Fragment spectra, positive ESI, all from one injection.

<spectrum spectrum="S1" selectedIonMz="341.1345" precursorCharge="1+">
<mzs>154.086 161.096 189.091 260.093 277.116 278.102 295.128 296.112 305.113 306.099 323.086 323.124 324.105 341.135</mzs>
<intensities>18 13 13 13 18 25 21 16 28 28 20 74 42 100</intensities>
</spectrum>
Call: Ion formula C15H21N2O7+; adduct and structure open. Confidence 0.95. RT = 1.5 min.
Assigned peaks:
  341.135: C15H21N2O7+ precursor
  323.124: C15H19N2O6+
  306.099: C15H16NO6+
  305.113: C15H17N2O5+
  295.128: C14H19N2O5+
  278.102: C14H16NO5+
  260.093: C14H14NO4+
  189.091: C12H13O2+
  161.096: C11H13O+
  154.086: C8H12NO2+

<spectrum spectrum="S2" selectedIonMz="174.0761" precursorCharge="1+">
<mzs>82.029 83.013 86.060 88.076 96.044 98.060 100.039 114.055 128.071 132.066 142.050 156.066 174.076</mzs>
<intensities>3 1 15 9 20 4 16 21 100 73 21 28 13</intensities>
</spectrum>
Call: C7H12NO4+; most likely C7H11NO4 as [M+H]+. No structure assigned. Likely class: Carboxylic acids and derivatives. Confidence 1.00. RT = 1.6 min.
Assigned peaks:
  174.076: C7H12NO4+ precursor
  156.066: C7H10NO3+
  142.050: C6H8NO3+
  132.066: C5H10NO3+
  128.071: C6H10NO2+
  114.055: C5H8NO2+
  100.039: C4H6NO2+
  96.044: C5H6NO+
  88.076: C4H10NO+
  86.060: C4H8NO+

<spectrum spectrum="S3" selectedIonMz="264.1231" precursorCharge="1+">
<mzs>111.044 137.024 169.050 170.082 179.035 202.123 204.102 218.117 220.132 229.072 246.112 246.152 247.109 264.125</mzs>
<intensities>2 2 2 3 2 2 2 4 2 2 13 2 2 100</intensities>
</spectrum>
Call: Ion formula C14H18NO4+; adduct and structure open. Confidence 1.00. RT = 1.6 min.
Assigned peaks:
  264.125: C14H18NO4+ precursor
  246.112: C14H16NO3+
  220.132: C13H18NO2+
  218.117: C13H16NO2+
  204.102: C12H14NO2+
  202.123: C13H16NO+
  179.035: C9H7O4+
  170.082: C8H12NO3+
  169.050: C8H9O4+
  137.024: C7H5O3+
  111.044: C6H7O2+

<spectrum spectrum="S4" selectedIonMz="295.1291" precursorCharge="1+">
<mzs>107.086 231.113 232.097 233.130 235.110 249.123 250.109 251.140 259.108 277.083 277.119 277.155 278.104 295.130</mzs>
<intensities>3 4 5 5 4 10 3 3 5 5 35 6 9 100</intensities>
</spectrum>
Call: Ion formula C14H19N2O5+; adduct and structure open. Confidence 1.00. RT = 1.6 min.
Assigned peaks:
  295.130: C14H19N2O5+ precursor
  277.119: C14H17N2O4+
  259.108: C14H15N2O3+
  251.140: C13H19N2O3+
  249.123: C13H17N2O3+
  233.130: C13H17N2O2+
  232.097: C13H14NO3+
  231.113: C13H15N2O2+
  107.086: C8H11+

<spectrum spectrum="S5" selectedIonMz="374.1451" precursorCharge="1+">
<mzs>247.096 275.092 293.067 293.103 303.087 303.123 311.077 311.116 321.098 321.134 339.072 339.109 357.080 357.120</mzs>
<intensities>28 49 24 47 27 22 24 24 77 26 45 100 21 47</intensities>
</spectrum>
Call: C16H24NO9+; most likely C16H20O9 as [M+NH4]+. No structure assigned. Confidence 0.98. RT = 1.6 min.
Assigned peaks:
  339.109: C16H19O8+
  321.098: C16H17O7+
  311.077: C14H15O8+
  303.087: C16H15O6+
  293.103: C15H17O6+
  293.067: C14H13O7+
  275.092: C15H15O5+
  247.096: C14H15O4+

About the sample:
Source given for the study: environmental samples
Acquired on: Q Exactive
Study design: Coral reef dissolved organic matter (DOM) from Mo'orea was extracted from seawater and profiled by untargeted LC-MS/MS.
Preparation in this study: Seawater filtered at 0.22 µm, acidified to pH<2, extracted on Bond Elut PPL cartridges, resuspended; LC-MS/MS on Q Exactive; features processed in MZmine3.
Method: Q Exactive LC-MS/MS, PPL extract
Material: seawater DOM (PPL extract)
Setting: coral reef, Mo'orea
Study: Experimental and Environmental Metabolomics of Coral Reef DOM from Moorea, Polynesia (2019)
